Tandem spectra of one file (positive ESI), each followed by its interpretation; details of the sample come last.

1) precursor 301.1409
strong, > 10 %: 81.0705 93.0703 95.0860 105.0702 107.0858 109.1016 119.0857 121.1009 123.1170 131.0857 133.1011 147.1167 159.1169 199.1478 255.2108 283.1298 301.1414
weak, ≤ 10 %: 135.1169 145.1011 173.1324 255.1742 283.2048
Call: Likely formula C16H22O4 ([M+Na]+, ion C16H22NaO4+). Retention 4.2 min.
Peak formulas, by exact mass: 301.1414 precursor | 283.1298 C16H20NaO3+ (loss of H2O) | 199.1478 C15H19+ (loss of CH3NaO4) | 173.1324 C13H17+ (loss of C3H5NaO4) | 159.1169 C12H15+ (loss of C4H7NaO4) | 147.1167 C11H15+ (loss of C5H7NaO4) | 145.1011 C11H13+ (loss of C5H9NaO4) | 135.1169 C10H15+ (loss of C6H7NaO4) | 133.1011 C10H13+ (loss of C6H9NaO4) | 131.0857 C10H11+ (loss of C6H11NaO4) | 123.1170 C9H15+ (loss of C7H7NaO4) | 121.1009 C9H13+ (loss of C7H9NaO4) | 119.0857 C9H11+ (loss of C7H11NaO4) | 109.1016 C8H13+ (loss of C8H9NaO4) | 107.0858 C8H11+ (loss of C8H11NaO4) | 105.0702 C8H9+ (loss of C8H13NaO4) | 95.0860 C7H11+ | 93.0703 C7H9+ | 81.0705 C6H9+

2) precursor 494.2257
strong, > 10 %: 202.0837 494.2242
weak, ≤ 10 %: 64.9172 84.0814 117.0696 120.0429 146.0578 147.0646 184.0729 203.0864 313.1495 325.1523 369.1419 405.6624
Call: Not annotated. Retention 3.8 min.

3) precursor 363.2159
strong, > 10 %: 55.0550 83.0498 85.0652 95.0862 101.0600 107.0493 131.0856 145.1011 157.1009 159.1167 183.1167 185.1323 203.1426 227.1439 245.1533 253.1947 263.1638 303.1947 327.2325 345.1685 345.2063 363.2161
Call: Composition C21H31O5+; not identified further. Retention 4.0 min.
Peak formulas, by exact mass: 363.2161 precursor | 345.2063 C21H29O4+ (loss of H2O) | 303.1947 C19H27O3+ (loss of C2H4O2) | 263.1638 C16H23O3+ (loss of C5H8O2) | 253.1947 C19H25+ (loss of C2H6O5) | 245.1533 C16H21O2+ (loss of C5H10O3) | 227.1439 C16H19O+ (loss of C5H12O4) | 203.1426 C14H19O+ (loss of C7H12O4) | 185.1323 C14H17+ (loss of C7H14O5) | 183.1167 C14H15+ (loss of C7H16O5) | 159.1167 C12H15+ | 157.1009 C12H13+ | 145.1011 C11H13+ | 131.0856 C10H11+ | 107.0493 C7H7O+ | 101.0600 C5H9O2+ | 95.0862 C7H11+ | 85.0652 C5H9O+ | 83.0498 C5H7O+ | 55.0550 C4H7+

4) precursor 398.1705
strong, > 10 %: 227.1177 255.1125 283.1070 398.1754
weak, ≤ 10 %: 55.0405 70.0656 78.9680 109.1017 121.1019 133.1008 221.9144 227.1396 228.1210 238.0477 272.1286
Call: Likely formula C21H23N3O5 ([M+H]+, ion C21H24N3O5+). Retention 3.5 min.
Peak formulas, by exact mass: 398.1754 precursor | 283.1070 C16H15N2O3+ (loss of C5H9NO2) | 272.1286 C16H18NO3+ (loss of C5H6N2O2) | 255.1125 C15H15N2O2+ (loss of C6H9NO3) | 227.1396 C11H19N2O3+ (loss of C10H5NO2) | 227.1177 C14H15N2O+ (loss of C7H9NO4) | 133.1008 C10H13+ | 121.1019 C9H13+ | 109.1017 C8H13+ | 70.0656 C4H8N+

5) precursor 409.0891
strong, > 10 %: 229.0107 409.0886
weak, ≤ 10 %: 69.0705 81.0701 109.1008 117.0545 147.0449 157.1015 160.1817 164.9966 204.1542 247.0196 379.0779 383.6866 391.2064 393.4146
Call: Composition C20H18NaO8+; not identified further. Likely class: Coumarinolignans. Retention 3.8 min.
Peak formulas, by exact mass: 409.0886 precursor | 379.0779 C19H16NaO7+ (loss of CH2O) | 229.0107 C10H6NaO5+ (loss of C10H12O3) | 157.1015 C12H13+ | 147.0449 C9H7O2+ | 117.0545 C5H9O3+ | 109.1008 C8H13+ | 81.0701 C6H9+ | 69.0705 C5H9+

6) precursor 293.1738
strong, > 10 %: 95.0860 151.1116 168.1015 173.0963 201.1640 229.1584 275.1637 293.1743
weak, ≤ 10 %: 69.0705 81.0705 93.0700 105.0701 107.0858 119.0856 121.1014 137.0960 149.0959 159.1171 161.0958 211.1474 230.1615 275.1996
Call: Ion formula probably C17H25O4+. Retention 3.7 min.
Peak formulas, by exact mass: 293.1743 precursor | 275.1637 C17H23O3+ (loss of H2O) | 229.1584 C16H21O+ (loss of CH2O2 + H2O) | 211.1474 C16H19+ (loss of CH6O4) | 201.1640 C15H21+ (loss of C2H4O4) | 173.0963 C12H13O+ (loss of C5H12O3) | 161.0958 C11H13O+ (loss of C6H12O3) | 159.1171 C12H15+ (loss of C5H10O4) | 151.1116 C10H15O+ (loss of C7H10O3) | 149.0959 C10H13O+ (loss of C7H12O3) | 137.0960 C9H13O+ (loss of C8H12O3) | 121.1014 C9H13+ (loss of C8H12O4) | 119.0856 C9H11+ (loss of C8H14O4) | 107.0858 C8H11+ (loss of C9H14O4) | 105.0701 C8H9+ (loss of C9H16O4) | 95.0860 C7H11+ (loss of C10H14O4) | 93.0700 C7H9+ | 81.0705 C6H9+ | 69.0705 C5H9+

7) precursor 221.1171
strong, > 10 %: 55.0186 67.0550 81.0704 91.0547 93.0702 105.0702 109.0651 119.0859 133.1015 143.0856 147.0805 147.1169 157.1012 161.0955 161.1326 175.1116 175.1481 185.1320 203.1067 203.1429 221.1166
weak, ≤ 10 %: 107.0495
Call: Level 3: related to the [M+H]+ ion of Rupestonic acid, C=C(C(=O)O)C1CCC(C)C2CC(=O)C(C)=C2C1, with -C2H4 (-28.0313 Da). 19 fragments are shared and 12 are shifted. Ion C13H17O3+, neutral C13H16O3. The link is tentative. Retention 3.4 min.
Peak formulas, by exact mass: 221.1166 precursor | 203.1067 C13H15O2+ (loss of H2O) | 175.1116 C12H15O+ (loss of CH2O2) | 161.0955 C11H13O+ (loss of C2H4O2) | 157.1012 C12H13+ (loss of CH2O2 + H2O) | 147.1169 C11H15+ (loss of C2H2O3) | 147.0805 C10H11O+ (loss of C3H6O2) | 143.0856 C11H11+ (loss of C2H6O3) | 133.1015 C10H13+ (loss of C3H4O3) | 119.0859 C9H11+ (loss of C4H6O3) | 109.0651 C7H9O+ (loss of C6H8O2) | 107.0495 C7H7O+ (loss of C6H10O2) | 105.0702 C8H9+ (loss of C5H8O3) | 93.0702 C7H9+ (loss of C6H8O3) | 91.0547 C7H7+ (loss of C6H10O3) | 81.0704 C6H9+ (loss of C7H8O3) | 67.0550 C5H7+ (loss of C8H10O3) | 55.0186 C3H3O+ (loss of C10H14O2)

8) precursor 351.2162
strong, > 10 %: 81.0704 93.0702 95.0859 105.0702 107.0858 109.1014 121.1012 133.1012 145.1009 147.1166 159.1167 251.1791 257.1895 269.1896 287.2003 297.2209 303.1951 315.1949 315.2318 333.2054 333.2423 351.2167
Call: Composition C20H31O5+; not identified further. Retention 4.0 min.
Peak formulas, by exact mass: 351.2167 precursor | 333.2054 C20H29O4+ (loss of H2O) | 315.1949 C20H27O3+ (loss of 2 H2O) | 303.1951 C19H27O3+ (loss of CH4O2) | 287.2003 C19H27O2+ (loss of CH2O2 + H2O) | 269.1896 C19H25O+ (loss of CH6O4) | 257.1895 C18H25O+ (loss of C2H6O4) | 251.1791 C19H23+ (loss of CH8O5) | 159.1167 C12H15+ (loss of C8H16O5) | 147.1166 C11H15+ | 145.1009 C11H13+ | 133.1012 C10H13+ | 121.1012 C9H13+ | 109.1014 C8H13+ | 107.0858 C8H11+ | 105.0702 C8H9+ | 95.0859 C7H11+ | 93.0702 C7H9+ | 81.0704 C6H9+

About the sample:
Sample origin: Rattus norvegicus
Instrument: Q Exactive
Latitude and longitude as deposited: 42.06 N, 87.67 W
Treatment: prebiotic diet (GOS and polydextrose)
Material: feces
Method: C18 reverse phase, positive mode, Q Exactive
Extract: methanol-water methanol-water (1:1)
Time: time point 2
Strain: Sprague Dawley
Title: ONR Primary - Stool and Plasma
Keywords: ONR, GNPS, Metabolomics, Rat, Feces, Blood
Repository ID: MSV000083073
